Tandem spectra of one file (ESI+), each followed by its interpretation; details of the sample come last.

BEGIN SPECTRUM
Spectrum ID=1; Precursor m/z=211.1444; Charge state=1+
211.1445(100%) <C11H19N2O2+ (precursor)>, 193.1339(81%) <C11H17N2O+ (loss of H2O)>, 86.0966(28%) <C5H12N+>, 70.0655(10%) <C4H8N+>, 167.0704(10%), 119.0604(8%),
183.1494(8%) <C10H19N2O+ (loss of CO)>, 98.0601(8%) <C5H8NO+>, 81.0450(7%) <C4H5N2+>, 94.0652(6%) <C6H8N+>, 140.0468(5%), 165.1391(4%) <C10H17N2+ (loss of CH2O2)>,
149.0602(4%), 194.1372(4%)
END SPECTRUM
The ion is C11H19N2O2+. RT 1.9 min.

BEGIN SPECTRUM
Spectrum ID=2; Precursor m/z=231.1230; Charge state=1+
83.0857(100%) <C6H11+>, 175.0968(76%) <C8H15O4+ (loss of C3H4O)>, 111.0806(52%) <C7H11O+>, 231.1231(46%) <C11H19O5+ (precursor)>, 213.1124(30%) <C11H17O4+ (loss of H2O)>, 157.0862(28%) <C8H13O3+ (loss of C3H6O2)>,
55.0548(19%) <C4H7+>, 69.0703(13%) <C5H9+>, 129.0911(13%) <C7H13O2+>, 57.0340(12%) <C3H5O+>, 139.0756(9%) <C8H11O2+ (loss of C3H8O3)>, 214.1442(9%),
72.0812(8%), 100.1122(7%)
END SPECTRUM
The ion is C11H19O5+. RT 1.9 min.
Structure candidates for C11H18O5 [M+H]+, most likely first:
24% 8-(oxiran-2-ylmethoxy)-8-oxooctanoic acid, O=C(O)CCCCCCC(=O)OCC1CO1
3% O=C1CCCCCCC(=O)OC(CO)CO1 (in silico)
73% not listed

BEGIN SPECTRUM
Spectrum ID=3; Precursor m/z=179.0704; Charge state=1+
105.0336(100%) <C7H5O+ (loss of C3H6O2)>, 179.0708(35%) <C10H11O3+ (precursor)>, 123.0442(24%) <C7H7O2+ (loss of C3H4O)>, 57.0340(16%) <C3H5O+>, 148.0395(13%), 79.0544(12%) <C6H7+>,
119.0492(7%) <C8H7O+ (loss of C2H4O2)>, 73.0287(6%) <C3H5O2+>, 95.0491(5%) <C6H7O+ (loss of C4H4O2)>, 147.0442(4%) <C9H7O2+ (loss of CH4O)>, 137.0969(4%), 106.0371(4%),
163.0629(4%)
END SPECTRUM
The ion is C10H11O3+. RT 1.9 min.

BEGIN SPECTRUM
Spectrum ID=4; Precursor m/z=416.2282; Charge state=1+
216.1234(100%) <C10H18NO4+>, 202.1076(49%) <C9H16NO4+>, 416.2282(47%) <C20H34NO8+ (precursor)>, 123.1169(44%) <C9H15+>, 159.0654(27%) <C7H11O4+>, 81.0701(13%) <C6H9+>,
145.0497(10%) <C6H9O4+>, 102.0915(10%) <C5H12NO+>, 84.0809(9%) <C5H10N+>, 115.0391(9%) <C5H7O3+>, 99.0441(6%) <C5H7O2+>, 176.0920(5%) <C7H14NO4+>,
217.1268(5%), 86.0966(5%) <C5H12N+>
END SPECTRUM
C20H34NO8+; most likely C20H33NO8 as [M+H]+. No structure assigned. RT 1.9 min.

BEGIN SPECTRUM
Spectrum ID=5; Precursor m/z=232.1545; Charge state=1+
214.1441(100%) <C11H20NO3+ (loss of H2O)>, 196.1334(59%) <C11H18NO2+ (loss of 2 H2O)>, 62.0605(23%) <C2H8NO+>, 215.1477(7%), 97.1013(6%) <C7H13+>, 125.0962(6%) <C8H13O+>,
124.1122(5%) <C8H14N+>, 95.0856(5%) <C7H11+>, 170.1179(4%), 197.1367(4%), 215.1277(3%)
END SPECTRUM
The ion is C11H22NO4+. Likely class: Hydroxy acids and derivatives. RT 1.9 min.

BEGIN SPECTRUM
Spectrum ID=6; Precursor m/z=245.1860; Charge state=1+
86.0966(100%) <C5H12N+>, 132.1021(27%) <C6H14NO2+>, 72.0811(12%) <C4H10N+>, 69.0703(5%) <C5H9+>, 245.1862(4%) <C12H25N2O3+ (precursor)>
END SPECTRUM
Putatively H-Leu-Ile-OH (C12H24N2O3, [M+H]+): CCC(C)C(NC(=O)C(N)CC(C)C)C(=O)O Regioisomers cannot be ruled out by MS2. (Organic acids and derivatives > Carboxylic acids and derivatives). RT 1.9 min.

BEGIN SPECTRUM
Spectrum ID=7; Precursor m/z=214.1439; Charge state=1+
95.0856(100%) <C7H11+>, 214.1441(57%) <C11H20NO3+ (precursor)>, 196.1333(49%) <C11H18NO2+ (loss of H2O)>, 103.0390(16%) <C4H7O3+>, 159.1019(14%) <C8H15O3+ (loss of C3H5N)>, 57.0340(12%) <C3H5O+>,
67.0546(9%) <C5H7+>, 149.9408(6%), 141.0911(6%) <C8H13O2+ (loss of C3H7NO)>, 97.0650(6%) <C6H9O+>, 123.0805(6%) <C8H11O+ (loss of C3H9NO2)>, 69.0703(5%) <C5H9+>,
81.0701(4%) <C6H9+>, 154.1228(4%)
END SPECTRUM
The ion is C11H20NO3+. RT 1.9 min.

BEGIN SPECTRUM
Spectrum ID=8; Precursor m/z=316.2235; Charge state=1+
86.0966(100%) <C5H12N+>, 157.1338(96%) <C8H17N2O+>, 185.1287(31%) <C9H17N2O2+>, 132.1021(8%) <C6H14NO2+>, 203.1394(6%) <C9H19N2O3+>, 102.0914(4%) <C5H12NO+>,
158.1375(4%)
END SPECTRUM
C15H30N3O4+; most likely C15H29N3O4 as [M+H]+. No structure assigned. RT 1.9 min.
Structure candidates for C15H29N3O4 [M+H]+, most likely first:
8% Ala-Ile-Ile, CCC(C)C(NC(=O)C(NC(=O)C(C)N)C(C)CC)C(=O)O
6% Ala-Ile-Leu, CCC(C)C(NC(=O)C(C)N)C(=O)NC(CC(C)C)C(=O)O
5% Ala-Leu-Ile, CCC(C)C(NC(=O)C(CC(C)C)NC(=O)C(C)N)C(=O)O
3% Ala-Leu-Leu, CC(C)CC(NC(=O)C(CC(C)C)NC(=O)C(C)N)C(=O)O
78% not listed

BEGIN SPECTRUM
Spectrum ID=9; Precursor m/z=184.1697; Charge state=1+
123.1170(100%) <C9H15+ (loss of C2H7NO)>, 62.0605(73%) <C2H8NO+>, 81.0701(60%) <C6H9+>, 95.0856(12%) <C7H11+ (loss of C4H11NO)>, 84.9599(7%), 67.0546(7%) <C5H7+>,
57.0704(7%) <C4H9+>, 184.1697(6%) <C11H22NO+ (precursor)>, 124.1203(5%), 86.0966(5%) <C5H12N+ (loss of C6H10O)>
END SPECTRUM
The ion is C11H22NO+. RT 1.9 min.

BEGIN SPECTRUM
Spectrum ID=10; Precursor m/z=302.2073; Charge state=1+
86.0966(100%) <C5H12N+>, 143.1181(21%) <C7H15N2O+>, 171.1131(14%) <C8H15N2O2+>, 189.1236(13%) <C8H17N2O3+>, 132.1021(11%) <C6H14NO2+>, 69.0703(4%)
END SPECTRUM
C14H28N3O4+; most likely C14H27N3O4 as [M+H]+. No structure assigned. RT 1.9 min.
Structure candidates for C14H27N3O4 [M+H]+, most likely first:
17% Gly-Ile-Ile, CCC(C)C(NC(=O)C(NC(=O)CN)C(C)CC)C(=O)O
5% Gly-Leu-Ile, CCC(C)C(NC(=O)C(CC(C)C)NC(=O)CN)C(=O)O
4% Gly-Ile-Leu, CCC(C)C(NC(=O)CN)C(=O)NC(CC(C)C)C(=O)O
74% not listed

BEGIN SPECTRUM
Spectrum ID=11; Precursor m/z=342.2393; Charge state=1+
229.1551(100%) <C11H21N2O3+>, 70.0655(77%) <C4H8N+>, 86.0966(28%) <C5H12N+>, 342.2398(11%) <C17H32N3O4+ (precursor)>, 183.1495(11%) <C10H19N2O+>, 211.1444(9%) <C11H19N2O2+>,
116.0708(9%) <C5H10NO2+>, 181.0499(8%), 230.1584(6%), 137.0599(4%), 199.1805(4%)
END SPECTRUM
Neutral formula C17H31N3O4 ([M+H]+); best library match diprotin A, SMILES CCC(C)C(N)C(=O)N1CCCC1C(=O)NC(C(=O)O)C(C)CC. A positional isomer or stereoisomer could give the same spectrum. Class: Carboxylic acids and derivatives. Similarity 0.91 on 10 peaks. RT 2.0 min.

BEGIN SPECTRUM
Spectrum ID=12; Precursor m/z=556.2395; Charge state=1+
137.0599(100%) <C8H9O2+>, 163.0756(76%) <C10H11O2+>, 161.0600(38%) <C10H9O2+>, 131.0493(37%) <C9H7O+>, 175.0756(35%) <C11H11O2+>, 151.0756(31%) <C9H11O2+>,
179.0704(30%) <C10H11O3+>, 309.1117(29%), 119.0493(28%) <C8H7O+>, 311.1273(20%), 187.0757(19%) <C12H11O2+>, 147.0444(17%) <C9H7O2+>,
85.0286(12%) <C4H5O2+>, 193.0858(10%) <C11H13O3+>
END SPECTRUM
The ion is C26H38NO12+. RT 2.0 min.

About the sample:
Source given for the study: environmental samples
Acquired on: Q Exactive
Study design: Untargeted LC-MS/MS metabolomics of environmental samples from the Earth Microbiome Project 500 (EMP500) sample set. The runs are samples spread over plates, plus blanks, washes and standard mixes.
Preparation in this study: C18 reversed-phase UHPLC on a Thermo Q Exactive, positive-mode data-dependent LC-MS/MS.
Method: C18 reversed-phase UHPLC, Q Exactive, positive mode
Project: EMP 500 Metabolomics
